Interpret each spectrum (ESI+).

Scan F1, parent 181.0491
55.054 3
57.070 3
89.060 25
95.049 3 C6H7O+ loss of C3H2O3
105.033 8 C7H5O+ loss of C2H4O3
107.070 9
111.968 12
121.065 6
135.044 7 C8H7O2+ loss of CH2O2
137.060 3 C8H9O2+ loss of CO2
139.039 6 C7H7O3+ loss of C2H2O
148.052 8
163.039 34 C9H7O3+ loss of H2O
181.049 100 C9H9O4+ precursor
-> The ion is C9H9O4+. Confidence 1.00. RT 491 s.

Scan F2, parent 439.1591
95.049 24 C6H7O+
119.049 23 C8H7O+
123.044 64 C7H7O2+
125.060 34 C7H9O2+
137.060 21 C8H9O2+
139.076 23 C8H11O2+
153.054 47 C8H9O3+
155.070 62 C8H11O3+
167.070 44 C9H11O3+
181.049 44 C9H9O4+
183.065 100 C9H11O4+
195.065 21 C10H11O4+
208.073 34 C11H12O4+•
213.076 23 C10H13O5+
-> Tentative composition C21H27O10+. Confidence 0.82. RT 496 s.

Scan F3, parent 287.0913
69.070 19 C5H9+
107.049 21 C7H7O+
125.060 52 C7H9O2+
135.043 70 C8H7O2+
137.060 56 C8H9O2+
149.059 100 C9H9O2+
150.843 15
153.055 60 C8H9O3+
163.039 14 C9H7O3+
174.786 15
177.054 90 C10H9O3+
199.075 14 C13H11O2+ loss of C3H4O3
227.071 16 C14H11O3+ loss of C2H4O2
269.081 12 C16H13O4+ loss of H2O
-> C16H15O5+; most likely C16H14O5 as [M+H]+. No structure assigned. Confidence 0.94. RT 497 s.

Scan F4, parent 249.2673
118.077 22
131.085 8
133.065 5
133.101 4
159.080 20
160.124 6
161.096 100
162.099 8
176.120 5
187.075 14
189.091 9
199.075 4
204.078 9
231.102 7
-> Not annotated. RT 497 s.

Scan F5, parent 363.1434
95.049 6 C6H7O+
97.065 6 C6H9O+
107.049 21 C7H7O+
123.044 6 C7H7O2+
125.060 4
127.075 46 C7H11O2+
137.060 6 C8H9O2+
147.044 8 C9H7O2+
155.070 9 C8H11O3+
167.070 100 C9H11O3+
168.074 4
183.066 4
191.033 10 C10H7O4+
313.107 5 C18H17O5+ loss of CH6O2
-> The ion is C19H23O7+. Confidence 1.00. RT 501 s.

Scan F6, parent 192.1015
59.049 27 C3H7O+
72.081 14 C4H10N+
105.070 23 C8H9+ loss of C3H5NO2
107.959 6
121.028 35 C7H5O2+ loss of C4H9N
129.020 6
133.065 42 C9H9O+ loss of C2H5NO
159.094 10
161.059 57 C10H9O2+ loss of CH5N
163.060 8
165.105 6
187.031 13
187.048 8
192.101 100 C11H14NO2+ precursor
-> The ion is C11H14NO2+. Confidence 0.98. RT 503 s.

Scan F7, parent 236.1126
55.054 9 C4H7+
57.070 25 C4H9+
71.049 20 C4H7O+
81.034 33 C5H5O+
89.060 58 C4H9O2+
101.060 100 C5H9O2+
109.028 18 C6H5O2+
159.065 86 C7H11O4+ loss of C2H7NO2
187.076 17
189.021 16
189.091 17
217.195 7
218.112 15
219.102 23
-> The ion is C9H18NO6+. Confidence 0.95. RT 504 s.

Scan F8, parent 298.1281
69.033 43 C4H5O+
107.049 43 C7H7O+
119.049 43 C8H7O+
123.044 35 C7H7O2+
127.039 100 C6H7O3+
131.086 9 C10H11+
135.044 9 C8H7O2+
159.080 31 C11H11O+
167.070 9 C9H11O3+
187.076 24 C12H11O2+
219.101 20 C13H15O3+ loss of CH5NO3
229.086 19
239.071 17
263.091 57 C14H15O5+ loss of H2O + NH3
-> C14H20NO6+; most likely C14H16O6 as [M+NH4]+. No structure assigned. Confidence 0.96. RT 505 s.

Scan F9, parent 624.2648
109.065 7 C7H9O+
123.044 3
133.028 6 C8H5O2+
137.060 40 C8H9O2+
161.059 3
163.039 2
165.055 37 C9H9O3+
167.070 5 C9H11O3+
177.054 2
197.081 100 C10H13O4+
198.084 4
209.081 3
235.097 3
331.117 9 C18H19O6+
-> C30H42NO13+; most likely C30H38O13 as [M+NH4]+. No structure assigned. Class: Dibenzylbutane lignans. Confidence 0.99. RT 505 s.

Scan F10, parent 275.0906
107.049 20 C7H7O+
111.044 100 C6H7O2+
112.047 4
119.049 87 C8H7O+
120.053 5
123.044 11 C7H7O2+
135.044 6 C8H7O2+
136.076 10
139.039 81 C7H7O3+
140.042 3
147.044 63 C9H7O2+
211.076 9 C14H11O2+ loss of CH2O2 + H2O
229.087 3
239.070 22 C15H11O3+ loss of 2 H2O
-> C15H15O5+; most likely C15H14O5 as [M+H]+. No structure assigned. Confidence 0.90. RT 507 s.

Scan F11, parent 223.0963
95.049 24 C6H7O+
95.955 4
123.044 25 C7H7O2+
138.972 4
140.047 7
141.958 4
143.861 7
149.023 100 C8H5O3+ loss of C4H10O
150.027 6
150.806 14
150.817 6
155.070 28 C8H11O3+ loss of C4H4O
177.054 9 C10H9O3+ loss of C2H6O
183.065 14 C9H11O4+ loss of C3H4
-> C12H15O4+; most likely C12H14O4 as [M+H]+. No structure assigned. Confidence 0.97. RT 507 s.
Possible structures for C12H14O4 [M+H]+ (probability): 35% Diethyl phthalate, CCOC(=O)c1ccccc1C(=O)OCC; 65% something else

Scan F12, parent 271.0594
135.044 5 C8H7O2+
165.069 17 C13H9+
181.065 6 C13H9O+ loss of C2H2O4
183.080 25 C13H11O+ loss of C2O4
193.065 10 C14H9O+ loss of CH2O4
211.075 35
215.070 100 C13H11O3+ loss of C2O2
216.074 6
221.060 4
225.054 9 C14H9O3+ loss of CH2O2
229.084 4
242.095 5
243.065 36 C14H11O4+ loss of CO
271.059 25 C15H11O5+ precursor
-> The ion is C15H11O5+. Confidence 1.00. RT 509 s.

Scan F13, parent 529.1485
107.049 11 C7H7O+
123.044 100 C7H7O2+
135.044 8 C8H7O2+
147.044 6 C9H7O2+
163.039 12 C9H7O3+
225.055 5 C14H9O3+
231.065 14 C13H11O4+
239.071 5 C15H11O3+
243.065 5 C14H11O4+
255.064 25 C15H11O4+
267.064 7 C16H11O4+
331.095 21 C21H15O4+
349.105 6
359.090 24 C22H15O5+
-> C30H25O9+; most likely C30H24O9 as [M+H]+. No structure assigned. Confidence 0.97. RT 509 s.

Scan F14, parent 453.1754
107.049 18 C7H7O+
123.044 45 C7H7O2+
140.047 66 C7H8O3+•
149.060 19 C9H9O2+
151.075 20 C9H11O2+
155.070 100 C8H11O3+
167.070 39 C9H11O3+
179.070 40 C10H11O3+
181.050 67 C9H9O4+
181.085 24 C10H13O3+
195.065 39 C10H11O4+
208.073 21 C11H12O4+•
225.075 25 C11H13O5+
249.112 93 C14H17O4+
-> The ion is C22H29O10+. Confidence 1.00. RT 509 s.

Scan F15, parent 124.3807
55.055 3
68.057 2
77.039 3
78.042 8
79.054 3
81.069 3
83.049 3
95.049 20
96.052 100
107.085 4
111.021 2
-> No confident match or formula. RT 512 s.

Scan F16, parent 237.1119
131.085 35 C10H11+
141.070 11 C11H9+ loss of C2H8O4
144.057 15 C10H8O+•
145.065 7 C10H9O+ loss of C3H8O3
157.065 8 C11H9O+ loss of C2H8O3
159.080 73 C11H11O+ loss of C2H6O3
175.075 18 C11H11O2+ loss of C2H6O2
187.075 75 C12H11O2+ loss of CH6O2
192.078 11 C11H12O3+•
205.086 7 C12H13O3+ loss of CH4O
207.101 31 C12H15O3+ loss of CH2O
219.101 100 C13H15O3+ loss of H2O
220.105 8
237.112 7 C13H17O4+ precursor
-> The ion is C13H17O4+. Confidence 0.99. RT 516 s.

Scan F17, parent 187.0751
67.054 8 C5H7+
75.026 13
91.054 11 C7H7+ loss of C5H4O2
102.037 14
109.101 23
129.070 18 C10H9+ loss of C2H2O2
131.086 55 C10H11+ loss of C2O2
141.070 20 C11H9+ loss of CH2O2
144.057 28 C10H8O+•
157.065 7 C11H9O+ loss of CH2O
159.080 63 C11H11O+ loss of CO
172.052 15 C11H8O2+•
173.083 7
187.075 100 C12H11O2+ precursor
-> The ion is C12H11O2+. Confidence 0.99. RT 516 s.

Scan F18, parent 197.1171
95.085 7 C7H11+
107.085 19 C8H11+ loss of C3H6O3
123.044 10 C7H7O2+ loss of C4H10O
125.060 8 C7H9O2+ loss of C4H8O
133.101 18 C10H13+ loss of CH2O2 + H2O
135.117 33 C10H15+ loss of CH2O3
137.060 11 C8H9O2+ loss of C3H8O
140.047 71 C7H8O3+•
151.039 22
155.070 100 C8H11O3+ loss of C3H6
161.096 17 C11H13O+ loss of 2 H2O
179.071 12
179.106 58 C11H15O2+ loss of H2O
197.117 54 C11H17O3+ precursor
-> The ion is C11H17O3+. Confidence 1.00. RT 521 s.

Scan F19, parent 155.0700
67.054 13 C5H7+ loss of C3H4O3
72.937 31
77.039 15 C6H5+ loss of C2H6O3
81.070 8 C6H9+ loss of C2H2O3
95.049 100 C6H7O+ loss of C2H4O2
95.085 13
96.053 3
109.101 13
113.964 75
114.091 8
123.044 35 C7H7O2+ loss of CH4O
127.979 7
140.047 9
155.070 17 C8H11O3+ precursor
-> The ion is C8H11O3+. Class: Phenols. Possibly formed in the source. Confidence 1.00. RT 524 s.

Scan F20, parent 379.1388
123.044 3
167.070 10 C9H11O3+
179.070 16 C10H11O3+
181.049 72 C9H9O4+
181.085 7 C10H13O3+
193.086 3
207.065 100 C11H11O4+
208.069 6
213.091 3
241.086 3
269.080 3
273.112 3
301.108 7 C17H17O5+ loss of C2H6O3
-> C19H23O8+; most likely C19H22O8 as [M+H]+. No structure assigned. Confidence 0.95. RT 525 s.
Possible structures for C19H22O8 [M+H]+ (probability): 18% COc1cc(C(=O)C(CO)c2cc(OC)c(O)c(OC)c2)cc(OC)c1O; 7% COc1cc(C(=O)C(CO)Oc2c(OC)cccc2OC)cc(OC)c1O; 75% something else

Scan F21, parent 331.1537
91.054 42 C7H7+
98.984 40
137.060 100 C8H9O2+
149.023 22 C8H5O3+
149.059 31 C9H9O2+
151.075 52 C9H11O2+
163.075 10 C10H11O2+
189.091 21 C12H13O2+
195.079 9 C14H11O+
225.091 17 C15H13O2+
227.107 26 C15H15O2+
253.085 17 C16H13O3+ loss of C3H10O2
255.102 10 C16H15O3+ loss of C3H8O2
271.097 10
-> C19H23O5+; most likely C19H22O5 as [M+H]+. No structure assigned. Confidence 0.91. RT 527 s.

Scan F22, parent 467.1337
123.044 24 C7H7O2+
147.044 8 C9H7O2+
163.039 20 C9H7O3+
167.070 21 C9H11O3+
179.034 22 C9H7O4+
181.049 96 C9H9O4+
249.111 17 C14H17O4+
255.065 10 C15H11O4+
257.082 9
267.066 9
285.075 8 C16H13O5+
295.060 8 C17H11O5+
315.085 100 C17H15O6+
339.086 26 C19H15O6+
-> The ion is C25H23O9+. Confidence 0.94. RT 529 s.

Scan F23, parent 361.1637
137.060 60 C8H9O2+
149.060 13 C9H9O2+
151.075 71 C9H11O2+
161.059 62 C10H9O2+
161.096 12 C11H13O+
163.075 30 C10H11O2+
167.070 36 C9H11O3+
189.091 100 C12H13O2+
191.034 19 C10H7O4+
207.101 20 C12H15O3+
227.106 27 C15H15O2+
255.102 29 C16H15O3+
285.112 18 C17H17O4+ loss of C3H8O2
287.127 17 C17H19O4+ loss of C3H6O2
-> The ion is C20H25O6+. Confidence 1.00. RT 530 s.

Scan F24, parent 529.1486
107.049 88 C7H7O+
123.044 100 C7H7O2+
135.044 18 C8H7O2+
139.039 14 C7H7O3+
147.044 14 C9H7O2+
163.038 31 C9H7O3+
215.070 22 C13H11O3+
231.065 18 C13H11O4+
239.070 14 C15H11O3+
255.065 45 C15H11O4+
267.065 18 C16H11O4+
331.095 19
359.091 20 C22H15O5+
375.085 19 C22H15O6+
-> C30H25O9+; most likely C30H24O9 as [M+H]+. No structure assigned. Confidence 0.98. RT 530 s.

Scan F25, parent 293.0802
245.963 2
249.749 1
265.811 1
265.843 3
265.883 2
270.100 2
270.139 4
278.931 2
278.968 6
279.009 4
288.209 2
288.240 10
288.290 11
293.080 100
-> No annotation. RT 532 s.

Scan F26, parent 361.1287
107.049 20 C7H7O+
137.060 24 C8H9O2+
151.075 41 C9H11O2+
161.059 26 C10H9O2+
163.039 24 C9H7O3+
163.076 19 C10H11O2+
164.992 25
167.070 100 C9H11O3+
169.186 20
179.070 20 C10H11O3+
181.050 23 C9H9O4+
189.091 40 C12H13O2+
207.066 15 C11H11O4+
239.070 18 C15H11O3+
-> The ion is C19H21O7+. Confidence 0.99. RT 532 s.

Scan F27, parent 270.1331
161.060 6 C10H9O2+
165.070 4
175.076 13 C11H11O2+ loss of C2H9NO3
183.081 6
191.070 4 C11H11O3+ loss of C2H9NO2
193.086 5 C11H13O3+ loss of C2H7NO2
207.101 23 C12H15O3+ loss of CH5NO2
211.076 4
215.071 10
221.081 12 C12H13O4+ loss of CH7NO
235.096 100 C13H15O4+ loss of H2O + NH3
236.100 6
251.117 19
253.107 12 C13H17O5+ loss of NH3
-> The ion is C13H20NO5+. Confidence 0.90. RT 533 s.

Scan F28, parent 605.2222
91.054 5 C7H7+
109.065 13 C7H9O+
123.044 4
133.028 11 C8H5O2+
137.060 73 C8H9O2+
165.054 53 C9H9O3+
167.070 29 C9H11O3+
181.049 11 C9H9O4+
183.065 3
197.081 100 C10H13O4+
198.083 4
319.116 4
331.117 86 C18H19O6+
332.119 8
-> C30H37O13+; most likely C30H36O13 as [M+H]+. No structure assigned. Confidence 0.88. RT 535 s.

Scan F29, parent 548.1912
107.049 100 C7H7O+
123.044 12 C7H7O2+
215.070 17 C13H11O3+
217.049 5 C12H9O4+
241.049 43 C14H9O4+
243.065 4 C14H11O4+
255.065 11 C15H11O4+
259.060 22 C14H11O5+
267.064 8 C16H11O4+
271.059 20 C15H11O5+
283.059 52 C16H11O5+
284.062 4
331.096 7 C21H15O4+
359.090 14 C22H15O5+
-> C30H30NO9+; most likely C30H26O9 as [M+NH4]+. No structure assigned. Confidence 0.98. RT 536 s.

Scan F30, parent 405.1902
107.049 7 C7H7O+
131.049 7 C9H7O+
133.065 4 C9H9O+
145.065 4
147.044 4
151.075 4
161.060 10 C10H9O2+
163.075 16 C10H11O2+
167.070 100 C9H11O3+
168.074 6
179.070 3
181.049 3
181.086 6 C10H13O3+
193.086 24 C11H13O3+
-> The ion is C22H29O7+. Confidence 1.00. RT 537 s.

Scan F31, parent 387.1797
107.049 14 C7H7O+
131.049 15 C9H7O+
133.065 9 C9H9O+
147.044 9 C9H7O2+
151.075 16 C9H11O2+
161.060 25 C10H9O2+
163.075 52 C10H11O2+
167.070 100 C9H11O3+
179.070 9 C10H11O3+
181.086 23 C10H13O3+
187.075 10 C12H11O2+
193.086 77 C11H13O3+
217.086 14 C13H13O3+
323.127 12 C20H19O4+ loss of C2H8O2
-> The ion is C22H27O6+. Confidence 0.95. RT 538 s.

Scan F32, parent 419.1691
159.080 15 C11H11O+
167.070 30 C9H11O3+
183.065 54 C9H11O4+
187.075 22 C12H11O2+
189.091 12 C12H13O2+
217.086 38 C13H13O3+
218.093 34 C13H14O3+•
219.101 86 C13H15O3+
231.101 57 C14H15O3+
249.112 100 C14H17O4+
307.096 14 C19H15O4+
337.105 14 C20H17O5+ loss of C2H10O3
369.132 18 C21H21O6+ loss of CH6O2
401.159 19 C22H25O7+ loss of H2O
-> C22H27O8+; most likely C22H26O8 as [M+H]+. No structure assigned. Confidence 0.90. RT 540 s.
Possible structures for C22H26O8 [M+H]+ (probability): 30% syringaresinol, COc1cc(C2OCC3C(c4cc(OC)c(O)c(OC)c4)OCC23)cc(OC)c1O; 8% COc1cc2c(c(OC)c1O)C1c3c(cc(OC)c(O)c3OC)OCC(C2)C1CO; 4% COc1cc2c(c(OC)c1O)OCC1Cc3cc(OC)c(O)c(OC)c3C2C1CO; 58% something else

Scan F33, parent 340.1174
121.028 100 C7H5O2+
123.044 3
185.084 3
190.086 9 C11H12NO2+
191.094 15 C11H13NO2+•
192.102 74 C11H14NO2+
193.105 3
218.081 37 C12H12NO3+
219.083 3
246.115 2
251.097 2
294.112 5 C18H16NO3+ loss of CH2O2
322.107 53 C19H16NO4+ loss of H2O
323.112 4
-> Tentative composition C19H18NO5+. Confidence 0.78. RT 542 s.

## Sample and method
The study covers: Aspergillaceae sp., Meruliaceae sp.
Mass spectrometer: Q Exactive Plus
Study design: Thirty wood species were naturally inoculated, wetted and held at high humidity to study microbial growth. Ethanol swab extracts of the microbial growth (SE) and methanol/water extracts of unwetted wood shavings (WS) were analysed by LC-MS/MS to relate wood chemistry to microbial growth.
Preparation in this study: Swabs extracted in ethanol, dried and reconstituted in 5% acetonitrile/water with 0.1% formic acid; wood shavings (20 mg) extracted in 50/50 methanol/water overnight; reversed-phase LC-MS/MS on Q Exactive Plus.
Extract: 50/50 methanol/water
Material: unwetted wood shavings
Study: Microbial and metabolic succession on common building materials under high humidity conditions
Tags: metabolomics, built environment, wood
MassIVE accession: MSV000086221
